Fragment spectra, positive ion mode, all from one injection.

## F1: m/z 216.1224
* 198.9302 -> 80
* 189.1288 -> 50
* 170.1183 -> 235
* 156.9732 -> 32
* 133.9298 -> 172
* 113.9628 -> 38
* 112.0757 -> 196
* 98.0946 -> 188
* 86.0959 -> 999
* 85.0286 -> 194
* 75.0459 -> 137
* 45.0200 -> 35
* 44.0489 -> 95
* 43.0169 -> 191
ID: Likely formula C10H17NO4 ([M+H]+, ion C10H18NO4+). Class: Carboxylic acids and derivatives. Confidence 0.92. Observed at 4.4 min.
Assigned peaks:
- 112.0757: C6H10NO+
- 86.0959: C5H12N+
- 85.0286: C4H5O2+
- 44.0489: C2H6N+
- 43.0169: C2H3O+

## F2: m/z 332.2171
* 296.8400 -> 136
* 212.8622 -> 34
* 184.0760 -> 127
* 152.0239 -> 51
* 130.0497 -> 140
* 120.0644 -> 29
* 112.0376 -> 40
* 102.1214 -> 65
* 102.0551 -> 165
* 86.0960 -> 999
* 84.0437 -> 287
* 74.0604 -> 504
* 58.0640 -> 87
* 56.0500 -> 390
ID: Likely formula C15H29N3O5 ([M+H]+, ion C15H30N3O5+). Class: Carboxylic acids and derivatives. Confidence 0.97. Observed at 4.4 min.
Assigned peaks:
- 130.0497: C5H8NO3+
- 102.0551: C4H8NO2+
- 86.0960: C5H12N+
- 84.0437: C4H6NO+
- 74.0604: C3H8NO+
- 56.0500: C3H6N+

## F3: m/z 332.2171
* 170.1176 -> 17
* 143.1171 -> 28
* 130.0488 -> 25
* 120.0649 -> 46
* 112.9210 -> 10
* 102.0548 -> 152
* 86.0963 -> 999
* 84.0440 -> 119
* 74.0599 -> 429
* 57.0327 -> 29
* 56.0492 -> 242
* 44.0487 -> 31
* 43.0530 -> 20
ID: Likely formula C15H29N3O5 ([M+H]+, ion C15H30N3O5+). Class: Carboxylic acids and derivatives. Confidence 0.99. Observed at 4.3 min.
Assigned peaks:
- 120.0649: C4H10NO3+
- 102.0548: C4H8NO2+
- 86.0963: C5H12N+
- 84.0440: C4H6NO+
- 74.0599: C3H8NO+
- 56.0492: C3H6N+

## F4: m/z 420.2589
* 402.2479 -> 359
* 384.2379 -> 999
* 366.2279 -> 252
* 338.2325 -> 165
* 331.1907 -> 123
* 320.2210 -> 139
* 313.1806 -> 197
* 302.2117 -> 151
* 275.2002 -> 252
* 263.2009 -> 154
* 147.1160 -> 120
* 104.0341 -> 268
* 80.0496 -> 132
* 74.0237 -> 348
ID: Likely formula C20H37NO8 ([M+H]+, ion C20H38NO8+). Confidence 0.94. Observed at 4.8 min.
Assigned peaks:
- 402.2479: C20H36NO7+ (loss of H2O)
- 384.2379: C20H34NO6+ (loss of 2 H2O)
- 366.2279: C20H32NO5+ (loss of 3 H2O)
- 338.2325: C19H32NO4+ (loss of CH6O4)
- 331.1907: C20H27O4+ (loss of H11NO4)
- 320.2210: C19H30NO3+
- 302.2117: C19H28NO2+
- 275.2002: C18H27O2+
- 263.2009: C17H27O2+
- 147.1160: C11H15+
- 104.0341: C3H6NO3+
- 80.0496: C5H6N+
- 74.0237: C2H4NO2+

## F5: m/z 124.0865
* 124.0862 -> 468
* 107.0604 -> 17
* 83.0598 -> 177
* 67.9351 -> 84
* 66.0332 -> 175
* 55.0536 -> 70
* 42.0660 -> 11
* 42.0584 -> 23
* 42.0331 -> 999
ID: The ion is C6H10N3+. Confidence 1.00. Observed at 4.8 min.
Assigned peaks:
- 124.0862: C6H10N3+ precursor
- 83.0598: C4H7N2+ (loss of C2H3N)
- 66.0332: C4H4N+ (loss of C2H6N2)
- 55.0536: C4H7+ (loss of C2H3N3)
- 42.0331: C2H4N+ (loss of C4H6N2)

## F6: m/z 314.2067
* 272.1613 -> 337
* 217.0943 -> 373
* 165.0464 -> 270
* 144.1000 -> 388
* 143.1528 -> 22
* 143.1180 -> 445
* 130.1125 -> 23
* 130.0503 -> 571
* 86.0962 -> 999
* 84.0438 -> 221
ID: The ion is C15H28N3O4+. Confidence 0.97. Observed at 4.3 min.
Possible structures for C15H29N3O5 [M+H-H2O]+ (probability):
- Marimastat, CNC(=O)C(NC(=O)C(CC(C)C)C(O)C(=O)NO)C(C)(C)C: 30%
- none of these: 70%
Assigned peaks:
- 143.1180: C7H15N2O+
- 130.0503: C5H8NO3+
- 86.0962: C5H12N+
- 84.0438: C4H6NO+

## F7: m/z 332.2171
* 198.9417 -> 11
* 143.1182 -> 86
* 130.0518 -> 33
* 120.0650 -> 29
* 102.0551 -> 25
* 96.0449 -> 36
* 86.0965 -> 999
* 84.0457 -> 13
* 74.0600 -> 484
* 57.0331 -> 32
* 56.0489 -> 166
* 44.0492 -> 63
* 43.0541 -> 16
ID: Likely formula C15H29N3O5 ([M+H]+, ion C15H30N3O5+). Class: Carboxylic acids and derivatives. Confidence 0.99. Observed at 4.3 min.
Assigned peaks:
- 143.1182: C7H15N2O+
- 86.0965: C5H12N+
- 74.0600: C3H8NO+
- 56.0489: C3H6N+
- 44.0492: C2H6N+

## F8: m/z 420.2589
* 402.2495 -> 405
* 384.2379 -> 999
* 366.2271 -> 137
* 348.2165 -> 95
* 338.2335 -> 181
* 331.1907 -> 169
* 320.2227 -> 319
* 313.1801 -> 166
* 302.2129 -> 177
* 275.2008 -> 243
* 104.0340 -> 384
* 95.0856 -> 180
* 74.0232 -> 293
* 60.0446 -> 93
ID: Likely formula C20H37NO8 ([M+H]+, ion C20H38NO8+). Confidence 0.95. Observed at 4.7 min.
Assigned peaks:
- 384.2379: C20H34NO6+ (loss of 2 H2O)
- 366.2271: C20H32NO5+ (loss of 3 H2O)
- 348.2165: C20H30NO4+ (loss of H8O4)
- 331.1907: C20H27O4+ (loss of H11NO4)
- 275.2008: C18H27O2+
- 104.0340: C3H6NO3+
- 95.0856: C7H11+
- 74.0232: C2H4NO2+
- 60.0446: C2H6NO+

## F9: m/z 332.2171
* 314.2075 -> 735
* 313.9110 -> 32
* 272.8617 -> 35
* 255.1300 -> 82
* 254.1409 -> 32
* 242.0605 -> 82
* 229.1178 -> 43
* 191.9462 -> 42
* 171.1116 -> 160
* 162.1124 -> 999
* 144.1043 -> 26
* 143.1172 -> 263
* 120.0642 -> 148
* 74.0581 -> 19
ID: Likely formula C15H29N3O5 ([M+H]+, ion C15H30N3O5+). Class: Carboxylic acids and derivatives. Confidence 0.98. Observed at 4.4 min.
Assigned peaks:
- 314.2075: C15H28N3O4+ (loss of H2O)
- 229.1178: C10H17N2O4+
- 171.1116: C8H15N2O2+
- 162.1124: C7H16NO3+
- 143.1172: C7H15N2O+
- 120.0642: C4H10NO3+

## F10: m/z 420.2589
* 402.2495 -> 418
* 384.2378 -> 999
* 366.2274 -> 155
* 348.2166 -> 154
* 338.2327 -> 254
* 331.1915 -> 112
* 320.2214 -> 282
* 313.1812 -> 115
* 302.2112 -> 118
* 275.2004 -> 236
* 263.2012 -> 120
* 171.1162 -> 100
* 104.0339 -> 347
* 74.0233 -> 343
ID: Likely formula C20H37NO8 ([M+H]+, ion C20H38NO8+). Confidence 0.93. Observed at 4.8 min.
Assigned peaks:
- 402.2495: C20H36NO7+ (loss of H2O)
- 384.2378: C20H34NO6+ (loss of 2 H2O)
- 366.2274: C20H32NO5+ (loss of 3 H2O)
- 348.2166: C20H30NO4+ (loss of H8O4)
- 338.2327: C19H32NO4+ (loss of CH6O4)
- 320.2214: C19H30NO3+
- 302.2112: C19H28NO2+
- 275.2004: C18H27O2+
- 171.1162: C13H15+
- 104.0339: C3H6NO3+
- 74.0233: C2H4NO2+

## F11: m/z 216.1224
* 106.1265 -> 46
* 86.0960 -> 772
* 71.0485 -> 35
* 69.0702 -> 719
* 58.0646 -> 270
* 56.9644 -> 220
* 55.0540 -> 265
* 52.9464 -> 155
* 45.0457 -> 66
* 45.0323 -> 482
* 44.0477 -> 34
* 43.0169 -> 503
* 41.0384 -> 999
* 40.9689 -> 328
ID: The ion is C10H18NO4+. Confidence 0.95. Observed at 4.4 min.
Assigned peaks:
- 86.0960: C5H12N+
- 69.0702: C5H9+
- 58.0646: C3H8N+
- 55.0540: C4H7+
- 43.0169: C2H3O+
- 41.0384: C3H5+

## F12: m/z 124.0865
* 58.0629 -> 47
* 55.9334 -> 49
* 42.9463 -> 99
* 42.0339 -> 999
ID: The ion is C6H10N3+. Confidence 0.96. Observed at 4.6 min.
Assigned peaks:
- 42.0339: C2H4N+ (loss of C4H6N2)

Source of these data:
Organism or sample type: Aspergillus section Flavi
Instrument: Agilent Quadrupole Time-of-Flight LC/MS
Preparation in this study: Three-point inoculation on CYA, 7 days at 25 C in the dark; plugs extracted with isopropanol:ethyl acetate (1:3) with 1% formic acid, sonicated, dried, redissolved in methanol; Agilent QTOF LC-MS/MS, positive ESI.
Run details: material: agar culture plugs; medium: Czapek yeast agar (CYA); time: 7 days; extract: isopropanol:ethyl acetate (1:3) with 1% formic acid
Data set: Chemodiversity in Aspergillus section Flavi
